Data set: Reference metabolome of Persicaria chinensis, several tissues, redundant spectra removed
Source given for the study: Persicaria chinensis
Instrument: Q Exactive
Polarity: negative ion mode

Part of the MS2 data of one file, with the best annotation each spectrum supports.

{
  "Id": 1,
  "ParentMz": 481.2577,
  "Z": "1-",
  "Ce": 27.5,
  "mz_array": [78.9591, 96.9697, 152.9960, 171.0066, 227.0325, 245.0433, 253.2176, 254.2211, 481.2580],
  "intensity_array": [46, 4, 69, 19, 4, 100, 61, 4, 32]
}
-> Fragments are those of a lysophosphatidylglycerol. Mass fits LPG 16:1, C22H43O9P, as [M-H]-.
Assigned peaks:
  m/z 481.2580 C22H42O9P- (precursor)
  m/z 253.2176 C16H29O2-
  m/z 245.0433 C6H14O8P-
  m/z 171.0066 C3H8O6P-
  m/z 152.9960 C3H6O5P-
  m/z 96.9697 H2O4P-
  m/z 78.9591 O3P-

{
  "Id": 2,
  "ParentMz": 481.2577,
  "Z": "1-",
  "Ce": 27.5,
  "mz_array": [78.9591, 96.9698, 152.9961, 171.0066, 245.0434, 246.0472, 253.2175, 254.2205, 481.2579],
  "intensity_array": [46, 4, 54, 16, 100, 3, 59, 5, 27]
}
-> LPG 16:1, C22H43O9P, [M-H]-; lysophosphatidylglycerol by its class-specific fragments. The chain is known only by its carbons and double bonds.
Assigned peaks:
  m/z 481.2579 C22H42O9P- (precursor)
  m/z 253.2175 C16H29O2-
  m/z 245.0434 C6H14O8P-
  m/z 171.0066 C3H8O6P-
  m/z 152.9961 C3H6O5P-
  m/z 78.9591 O3P-

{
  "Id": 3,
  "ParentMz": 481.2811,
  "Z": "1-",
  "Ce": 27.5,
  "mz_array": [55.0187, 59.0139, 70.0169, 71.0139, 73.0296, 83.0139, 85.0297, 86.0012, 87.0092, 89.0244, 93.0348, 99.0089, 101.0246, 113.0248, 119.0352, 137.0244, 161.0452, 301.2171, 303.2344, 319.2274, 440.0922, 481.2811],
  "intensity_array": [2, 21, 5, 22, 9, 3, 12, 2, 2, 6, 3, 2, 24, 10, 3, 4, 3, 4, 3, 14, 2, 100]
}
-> Likely formula C26H42O8 ([M-H]-, ion C26H41O8-). Confidence 0.95.
Assigned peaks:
  m/z 481.2811 C26H41O8- (precursor)
  m/z 319.2274 C20H31O3-
  m/z 301.2171 C20H29O2-
  m/z 161.0452 C6H9O5-
  m/z 137.0244 C7H5O3-
  m/z 119.0352 C4H7O4-
  m/z 113.0248 C5H5O3-
  m/z 101.0246 C4H5O3-
  m/z 99.0089 C4H3O3-
  m/z 93.0348 C6H5O-
  m/z 89.0244 C3H5O3-
  m/z 87.0092 C3H3O3-
  m/z 85.0297 C4H5O2-
  m/z 83.0139 C4H3O2-
  m/z 73.0296 C3H5O2-
  m/z 71.0139 C3H3O2-
  m/z 59.0139 C2H3O2-
  m/z 55.0187 C3H3O-

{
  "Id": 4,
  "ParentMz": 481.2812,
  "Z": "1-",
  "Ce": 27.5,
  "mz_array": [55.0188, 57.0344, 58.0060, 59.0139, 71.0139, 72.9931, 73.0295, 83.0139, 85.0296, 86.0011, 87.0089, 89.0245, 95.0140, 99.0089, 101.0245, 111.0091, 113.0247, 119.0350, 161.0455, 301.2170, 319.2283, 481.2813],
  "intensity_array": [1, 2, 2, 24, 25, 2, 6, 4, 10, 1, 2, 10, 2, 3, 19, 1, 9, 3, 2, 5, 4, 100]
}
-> Likely formula C26H42O8 ([M-H]-, ion C26H41O8-). Confidence 0.97.
Assigned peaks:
  m/z 481.2813 C26H41O8- (precursor)
  m/z 319.2283 C20H31O3-
  m/z 301.2170 C20H29O2-
  m/z 161.0455 C6H9O5-
  m/z 119.0350 C4H7O4-
  m/z 113.0247 C5H5O3-
  m/z 111.0091 C5H3O3-
  m/z 101.0245 C4H5O3-
  m/z 99.0089 C4H3O3-
  m/z 95.0140 C5H3O2-
  m/z 89.0245 C3H5O3-
  m/z 87.0089 C3H3O3-
  m/z 85.0296 C4H5O2-
  m/z 83.0139 C4H3O2-
  m/z 73.0295 C3H5O2-
  m/z 72.9931 C2HO3-
  m/z 71.0139 C3H3O2-
  m/z 59.0139 C2H3O2-
  m/z 57.0344 C3H5O-
  m/z 55.0188 C3H3O-

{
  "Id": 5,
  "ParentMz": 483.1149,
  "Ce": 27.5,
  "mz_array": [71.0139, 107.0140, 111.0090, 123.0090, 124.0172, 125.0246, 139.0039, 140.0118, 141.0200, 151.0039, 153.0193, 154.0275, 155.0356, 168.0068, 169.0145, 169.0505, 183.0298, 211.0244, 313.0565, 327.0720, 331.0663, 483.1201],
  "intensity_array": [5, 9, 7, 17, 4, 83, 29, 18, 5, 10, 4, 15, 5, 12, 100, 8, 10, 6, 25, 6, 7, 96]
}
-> No confident match or formula.

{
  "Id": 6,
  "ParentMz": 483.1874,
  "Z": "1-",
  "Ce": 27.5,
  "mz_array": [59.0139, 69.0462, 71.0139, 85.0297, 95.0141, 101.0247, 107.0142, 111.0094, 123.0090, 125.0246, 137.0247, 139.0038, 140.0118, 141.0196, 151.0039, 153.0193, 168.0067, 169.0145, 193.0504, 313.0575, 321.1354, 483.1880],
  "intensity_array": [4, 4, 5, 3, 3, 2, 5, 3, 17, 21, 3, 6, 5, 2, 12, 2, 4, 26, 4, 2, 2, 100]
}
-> Likely formula C23H32O11 ([M-H]-, ion C23H31O11-). Confidence 0.98.
Ranked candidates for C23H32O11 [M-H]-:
  CC(C)(O)C1CC=C(COC2OC(COC(=O)c3cc(O)c(O)c(O)c3)C(O)C(O)C2O)CC1: 0.10
  CC1(C)OC2(C)CCC1CC2OC1OC(COC(=O)c2cc(O)c(O)c(O)c2)C(O)C(O)C1O: 0.06
  not listed: 0.84
Assigned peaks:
  m/z 483.1880 C23H31O11- (precursor)
  m/z 321.1354 C17H21O6-
  m/z 313.0575 C13H13O9-
  m/z 193.0504 C10H9O4-
  m/z 169.0145 C7H5O5-
  m/z 168.0067 C7H4O5-•
  m/z 153.0193 C7H5O4-
  m/z 141.0196 C6H5O4-
  m/z 140.0118 C6H4O4-•
  m/z 137.0247 C7H5O3-
  m/z 125.0246 C6H5O3-
  m/z 111.0094 C5H3O3-
  m/z 101.0247 C4H5O3-
  m/z 95.0141 C5H3O2-
  m/z 85.0297 C4H5O2-
  m/z 71.0139 C3H3O2-
  m/z 59.0139 C2H3O2-

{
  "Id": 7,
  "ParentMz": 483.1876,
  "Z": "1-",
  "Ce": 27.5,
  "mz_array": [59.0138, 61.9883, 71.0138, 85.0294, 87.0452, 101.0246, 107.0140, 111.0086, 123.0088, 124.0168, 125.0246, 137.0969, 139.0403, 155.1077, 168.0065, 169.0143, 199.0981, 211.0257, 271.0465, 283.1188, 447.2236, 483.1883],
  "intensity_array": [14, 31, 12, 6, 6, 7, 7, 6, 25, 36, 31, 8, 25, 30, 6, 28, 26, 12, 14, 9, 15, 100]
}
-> Ion formula C23H31O11-; adduct and structure open. Confidence 0.96.
Assigned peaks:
  m/z 483.1883 C23H31O11- (precursor)
  m/z 283.1188 C14H19O6-
  m/z 271.0465 C11H11O8-
  m/z 211.0257 C9H7O6-
  m/z 199.0981 C10H15O4-
  m/z 169.0143 C7H5O5-
  m/z 168.0065 C7H4O5-•
  m/z 155.1077 C9H15O2-
  m/z 139.0403 C7H7O3-
  m/z 137.0969 C9H13O-
  m/z 125.0246 C6H5O3-
  m/z 124.0168 C6H4O3-•
  m/z 111.0086 C5H3O3-
  m/z 101.0246 C4H5O3-
  m/z 87.0452 C4H7O2-
  m/z 85.0294 C4H5O2-
  m/z 71.0138 C3H3O2-
  m/z 59.0138 C2H3O2-

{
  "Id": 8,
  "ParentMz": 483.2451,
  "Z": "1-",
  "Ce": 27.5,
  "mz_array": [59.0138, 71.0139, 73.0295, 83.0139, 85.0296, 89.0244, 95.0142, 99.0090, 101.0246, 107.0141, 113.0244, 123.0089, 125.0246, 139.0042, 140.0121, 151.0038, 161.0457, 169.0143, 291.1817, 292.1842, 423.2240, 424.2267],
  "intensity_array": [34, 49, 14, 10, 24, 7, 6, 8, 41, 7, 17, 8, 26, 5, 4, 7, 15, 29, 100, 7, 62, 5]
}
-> Ion formula C21H39O12-; adduct and structure open. Confidence 0.99.
Assigned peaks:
  m/z 423.2240 C19H35O10-
  m/z 291.1817 C14H27O6-
  m/z 169.0143 C7H5O5-
  m/z 161.0457 C6H9O5-
  m/z 125.0246 C6H5O3-
  m/z 113.0244 C5H5O3-
  m/z 101.0246 C4H5O3-
  m/z 99.0090 C4H3O3-
  m/z 95.0142 C5H3O2-
  m/z 89.0244 C3H5O3-
  m/z 85.0296 C4H5O2-
  m/z 83.0139 C4H3O2-
  m/z 73.0295 C3H5O2-
  m/z 71.0139 C3H3O2-
  m/z 59.0138 C2H3O2-

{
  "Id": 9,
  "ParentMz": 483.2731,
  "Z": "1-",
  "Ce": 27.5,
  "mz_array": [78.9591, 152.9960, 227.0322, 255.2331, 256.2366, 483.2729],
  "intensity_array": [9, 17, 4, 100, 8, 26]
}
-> [M-H]- of LPG 16:0, C22H45O9P (rule-based lipid annotation). The spectrum gives chain length, not branching or attachment site.
Assigned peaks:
  m/z 483.2729 C22H44O9P- (precursor)
  m/z 255.2331 C16H31O2-
  m/z 152.9960 C3H6O5P-
  m/z 78.9591 O3P-

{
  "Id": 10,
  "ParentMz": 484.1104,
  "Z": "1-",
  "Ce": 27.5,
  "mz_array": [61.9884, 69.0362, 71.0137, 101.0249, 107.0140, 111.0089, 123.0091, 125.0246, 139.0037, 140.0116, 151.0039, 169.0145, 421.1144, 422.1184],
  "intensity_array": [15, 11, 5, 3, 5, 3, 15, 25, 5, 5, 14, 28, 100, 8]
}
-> The ion is best explained as C20H22NO13-.
Assigned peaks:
  m/z 169.0145 C7H5O5-
  m/z 125.0246 C6H5O3-
  m/z 71.0137 C3H3O2-

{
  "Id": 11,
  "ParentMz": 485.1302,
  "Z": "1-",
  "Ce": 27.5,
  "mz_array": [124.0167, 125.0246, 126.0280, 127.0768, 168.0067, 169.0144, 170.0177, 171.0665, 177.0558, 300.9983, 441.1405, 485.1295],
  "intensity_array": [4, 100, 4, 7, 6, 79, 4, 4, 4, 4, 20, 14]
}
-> Likely formula C21H26O13 ([M-H]-, ion C21H25O13-). Confidence 0.99.
Assigned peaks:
  m/z 485.1295 C21H25O13- (precursor)
  m/z 441.1405 C20H25O11-
  m/z 171.0665 C8H11O4-
  m/z 169.0144 C7H5O5-
  m/z 127.0768 C7H11O2-
  m/z 125.0246 C6H5O3-

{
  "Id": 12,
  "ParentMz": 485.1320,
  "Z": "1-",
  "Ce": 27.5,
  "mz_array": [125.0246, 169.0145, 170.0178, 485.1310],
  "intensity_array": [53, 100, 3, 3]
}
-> Likely formula C21H26O13 ([M-H]-, ion C21H25O13-). Confidence 0.98.
Assigned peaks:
  m/z 485.1310 C21H25O13- (precursor)
  m/z 169.0145 C7H5O5-
  m/z 125.0246 C6H5O3-

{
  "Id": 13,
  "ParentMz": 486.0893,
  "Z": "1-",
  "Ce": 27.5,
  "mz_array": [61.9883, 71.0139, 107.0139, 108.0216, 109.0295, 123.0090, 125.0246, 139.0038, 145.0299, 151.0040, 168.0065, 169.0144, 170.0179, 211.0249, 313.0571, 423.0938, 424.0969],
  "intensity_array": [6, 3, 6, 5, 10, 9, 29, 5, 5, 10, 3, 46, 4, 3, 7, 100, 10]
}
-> C19H20NO14- fits the precursor and fragments; [M-H]- of C19H21NO14. Structure not assigned.
Assigned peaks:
  m/z 313.0571 C13H13O9-
  m/z 169.0144 C7H5O5-
  m/z 145.0299 C9H5O2-
  m/z 125.0246 C6H5O3-
  m/z 109.0295 C6H5O2-

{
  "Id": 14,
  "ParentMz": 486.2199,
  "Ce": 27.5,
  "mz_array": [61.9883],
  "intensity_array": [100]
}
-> No annotation.

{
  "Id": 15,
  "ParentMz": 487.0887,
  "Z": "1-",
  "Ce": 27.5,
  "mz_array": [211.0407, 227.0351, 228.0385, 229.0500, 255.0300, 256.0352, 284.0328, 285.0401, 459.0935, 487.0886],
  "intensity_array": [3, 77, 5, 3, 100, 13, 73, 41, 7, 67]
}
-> Likely formula C23H20O12 ([M-H]-, ion C23H19O12-). Class: Flavonoids. Confidence 0.99.
Ranked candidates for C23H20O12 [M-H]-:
  CC(=O)OCC1OC(Oc2c(-c3ccc(O)cc3)oc3cc(O)cc(O)c3c2=O)C(=O)C(O)C1O (in silico): 0.20
  not listed: 0.80
Assigned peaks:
  m/z 487.0886 C23H19O12- (precursor)
  m/z 459.0935 C22H19O11-
  m/z 285.0401 C15H9O6-
  m/z 284.0328 C15H8O6-•
  m/z 227.0351 C13H7O4-

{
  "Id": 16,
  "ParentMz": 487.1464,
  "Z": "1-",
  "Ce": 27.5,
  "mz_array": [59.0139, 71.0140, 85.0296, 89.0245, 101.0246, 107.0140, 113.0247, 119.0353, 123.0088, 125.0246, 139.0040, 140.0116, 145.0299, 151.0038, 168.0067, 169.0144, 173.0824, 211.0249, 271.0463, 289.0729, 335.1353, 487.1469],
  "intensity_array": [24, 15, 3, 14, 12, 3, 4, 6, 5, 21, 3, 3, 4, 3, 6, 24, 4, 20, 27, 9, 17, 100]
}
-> Likely formula C21H28O13 ([M-H]-, ion C21H27O13-). Confidence 0.99.
Assigned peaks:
  m/z 487.1469 C21H27O13- (precursor)
  m/z 335.1353 C14H23O9-
  m/z 289.0729 C15H13O6-
  m/z 271.0463 C11H11O8-
  m/z 211.0249 C9H7O6-
  m/z 173.0824 C8H13O4-
  m/z 169.0144 C7H5O5-
  m/z 168.0067 C7H4O5-•
  m/z 145.0299 C9H5O2-
  m/z 140.0116 C6H4O4-•
  m/z 125.0246 C6H5O3-
  m/z 119.0353 C4H7O4-
  m/z 113.0247 C5H5O3-
  m/z 101.0246 C4H5O3-
  m/z 89.0245 C3H5O3-
  m/z 85.0296 C4H5O2-
  m/z 71.0140 C3H3O2-
  m/z 59.0139 C2H3O2-

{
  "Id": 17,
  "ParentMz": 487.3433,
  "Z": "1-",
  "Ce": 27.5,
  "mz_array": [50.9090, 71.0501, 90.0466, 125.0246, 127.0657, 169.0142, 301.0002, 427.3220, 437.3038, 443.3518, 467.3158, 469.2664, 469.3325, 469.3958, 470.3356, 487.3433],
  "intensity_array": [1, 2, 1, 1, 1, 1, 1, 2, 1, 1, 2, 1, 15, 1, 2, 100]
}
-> Ion formula C30H47O5-; adduct and structure open. Class: Prenol lipids. Confidence 1.00.
Assigned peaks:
  m/z 487.3433 C30H47O5- (precursor)
  m/z 469.3325 C30H45O4-
  m/z 427.3220 C28H43O3-
  m/z 169.0142 C7H5O5-
  m/z 125.0246 C6H5O3-
  m/z 71.0501 C4H7O-

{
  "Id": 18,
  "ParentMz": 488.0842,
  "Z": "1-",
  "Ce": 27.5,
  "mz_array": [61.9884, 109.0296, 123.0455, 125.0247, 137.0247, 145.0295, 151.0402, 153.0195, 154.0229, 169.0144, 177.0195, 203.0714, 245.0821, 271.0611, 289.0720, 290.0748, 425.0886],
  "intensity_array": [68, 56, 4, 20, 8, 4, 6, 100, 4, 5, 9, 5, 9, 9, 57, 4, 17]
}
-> Precursor ion composition C22H18NO12-; no structure assigned.
Assigned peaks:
  m/z 289.0720 C15H13O6-
  m/z 271.0611 C15H11O5-
  m/z 245.0821 C14H13O4-
  m/z 203.0714 C12H11O3-
  m/z 177.0195 C9H5O4-
  m/z 169.0144 C7H5O5-
  m/z 153.0195 C7H5O4-
  m/z 151.0402 C8H7O3-
  m/z 137.0247 C7H5O3-
  m/z 125.0247 C6H5O3-
  m/z 123.0455 C7H7O2-
  m/z 109.0296 C6H5O2-

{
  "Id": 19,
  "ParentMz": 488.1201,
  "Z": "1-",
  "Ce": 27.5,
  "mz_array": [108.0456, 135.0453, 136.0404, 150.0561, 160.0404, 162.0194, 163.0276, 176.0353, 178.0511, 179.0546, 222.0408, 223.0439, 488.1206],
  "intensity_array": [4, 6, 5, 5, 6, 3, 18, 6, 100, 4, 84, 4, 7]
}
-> Likely formula C23H23NO11 ([M-H]-, ion C23H22NO11-). Confidence 0.97.
Assigned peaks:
  m/z 488.1206 C23H22NO11- (precursor)
  m/z 222.0408 C10H8NO5-
  m/z 178.0511 C9H8NO3-
  m/z 176.0353 C9H6NO3-
  m/z 163.0276 C8H5NO3-•
  m/z 160.0404 C9H6NO2-
  m/z 150.0561 C8H8NO2-
  m/z 136.0404 C7H6NO2-
  m/z 135.0453 C8H7O2-

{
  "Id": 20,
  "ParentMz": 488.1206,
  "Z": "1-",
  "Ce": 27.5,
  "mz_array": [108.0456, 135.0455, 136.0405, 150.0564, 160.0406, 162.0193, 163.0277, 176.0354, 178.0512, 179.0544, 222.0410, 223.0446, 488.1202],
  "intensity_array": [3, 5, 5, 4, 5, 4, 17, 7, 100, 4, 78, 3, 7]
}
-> Likely formula C23H23NO11 ([M-H]-, ion C23H22NO11-). Confidence 0.97.
Assigned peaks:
  m/z 488.1202 C23H22NO11- (precursor)
  m/z 222.0410 C10H8NO5-
  m/z 178.0512 C9H8NO3-
  m/z 176.0354 C9H6NO3-
  m/z 163.0277 C8H5NO3-•
  m/z 160.0406 C9H6NO2-
  m/z 150.0564 C8H8NO2-
  m/z 136.0405 C7H6NO2-
  m/z 135.0455 C8H7O2-

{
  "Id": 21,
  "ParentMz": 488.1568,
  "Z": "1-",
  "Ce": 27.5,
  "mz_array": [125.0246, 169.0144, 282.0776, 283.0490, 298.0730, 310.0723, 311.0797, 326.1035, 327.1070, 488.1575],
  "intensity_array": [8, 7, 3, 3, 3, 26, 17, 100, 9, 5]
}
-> Likely formula C24H27NO10 ([M-H]-, ion C24H26NO10-). Confidence 0.97.
Assigned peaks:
  m/z 488.1575 C24H26NO10- (precursor)
  m/z 326.1035 C18H16NO5-
  m/z 311.0797 C17H13NO5-•
  m/z 310.0723 C17H12NO5-
  m/z 169.0144 C7H5O5-
  m/z 125.0246 C6H5O3-

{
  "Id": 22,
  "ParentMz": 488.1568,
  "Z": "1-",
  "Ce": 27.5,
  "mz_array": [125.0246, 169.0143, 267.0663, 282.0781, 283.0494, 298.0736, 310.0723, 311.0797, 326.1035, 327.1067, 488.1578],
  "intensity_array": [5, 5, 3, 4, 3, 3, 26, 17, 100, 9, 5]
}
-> Likely formula C24H27NO10 ([M-H]-, ion C24H26NO10-). Confidence 0.97.
Assigned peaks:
  m/z 488.1578 C24H26NO10- (precursor)
  m/z 326.1035 C18H16NO5-
  m/z 311.0797 C17H13NO5-•
  m/z 310.0723 C17H12NO5-
  m/z 169.0143 C7H5O5-
  m/z 125.0246 C6H5O3-

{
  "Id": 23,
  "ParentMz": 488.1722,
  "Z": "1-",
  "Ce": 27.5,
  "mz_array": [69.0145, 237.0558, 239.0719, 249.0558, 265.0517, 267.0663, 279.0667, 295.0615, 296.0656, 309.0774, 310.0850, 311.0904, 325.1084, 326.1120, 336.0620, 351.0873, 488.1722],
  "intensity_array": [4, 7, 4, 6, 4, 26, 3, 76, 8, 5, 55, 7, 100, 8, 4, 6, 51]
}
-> Likely formula C28H27NO7 ([M-H]-, ion C28H26NO7-). Confidence 0.95.
Assigned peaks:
  m/z 488.1722 C28H26NO7- (precursor)
  m/z 351.0873 C20H15O6-
  m/z 325.1084 C19H17O5-
  m/z 310.0850 C18H14O5-•
  m/z 309.0774 C18H13O5-
  m/z 295.0615 C17H11O5-
  m/z 267.0663 C16H11O4-
  m/z 249.0558 C16H9O3-
  m/z 237.0558 C15H9O3-

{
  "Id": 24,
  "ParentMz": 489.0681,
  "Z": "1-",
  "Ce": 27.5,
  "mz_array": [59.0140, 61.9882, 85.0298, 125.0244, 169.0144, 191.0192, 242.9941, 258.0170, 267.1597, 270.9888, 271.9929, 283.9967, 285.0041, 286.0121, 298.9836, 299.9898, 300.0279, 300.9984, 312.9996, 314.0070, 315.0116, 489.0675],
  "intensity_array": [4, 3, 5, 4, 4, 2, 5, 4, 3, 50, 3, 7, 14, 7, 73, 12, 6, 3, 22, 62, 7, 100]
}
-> Likely formula C22H18O13 ([M-H]-, ion C22H17O13-). Class: Tannins. Confidence 0.99.
Assigned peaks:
  m/z 489.0675 C22H17O13- (precursor)
  m/z 169.0144 C7H5O5-
  m/z 125.0244 C6H5O3-
  m/z 85.0298 C4H5O2-
  m/z 59.0140 C2H3O2-

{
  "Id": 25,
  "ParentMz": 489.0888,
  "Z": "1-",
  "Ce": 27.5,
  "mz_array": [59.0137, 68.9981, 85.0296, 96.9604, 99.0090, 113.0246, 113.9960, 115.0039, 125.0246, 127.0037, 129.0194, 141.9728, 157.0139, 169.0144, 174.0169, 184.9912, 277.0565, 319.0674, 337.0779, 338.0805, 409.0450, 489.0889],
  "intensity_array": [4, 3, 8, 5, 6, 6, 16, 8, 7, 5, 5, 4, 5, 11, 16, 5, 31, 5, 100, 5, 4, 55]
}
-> Likely formula C19H22O15 ([M-H]-, ion C19H21O15-). Confidence 0.99.
Ranked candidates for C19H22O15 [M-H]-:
  O=C1OC(C(O)CO)C(O)=C1OC1OC(COC(=O)c2cc(O)c(O)c(O)c2)C(O)C(O)C1O (in silico): 0.15
  not listed: 0.85
Assigned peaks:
  m/z 489.0889 C19H21O15- (precursor)
  m/z 337.0779 C12H17O11-
  m/z 319.0674 C12H15O10-
  m/z 277.0565 C10H13O9-
  m/z 174.0169 C6H6O6-•
  m/z 169.0144 C7H5O5-
  m/z 157.0139 C6H5O5-
  m/z 129.0194 C5H5O4-
  m/z 127.0037 C5H3O4-
  m/z 125.0246 C6H5O3-
  m/z 115.0039 C4H3O4-
  m/z 113.9960 C4H2O4-•
  m/z 113.0246 C5H5O3-
  m/z 99.0090 C4H3O3-
  m/z 85.0296 C4H5O2-
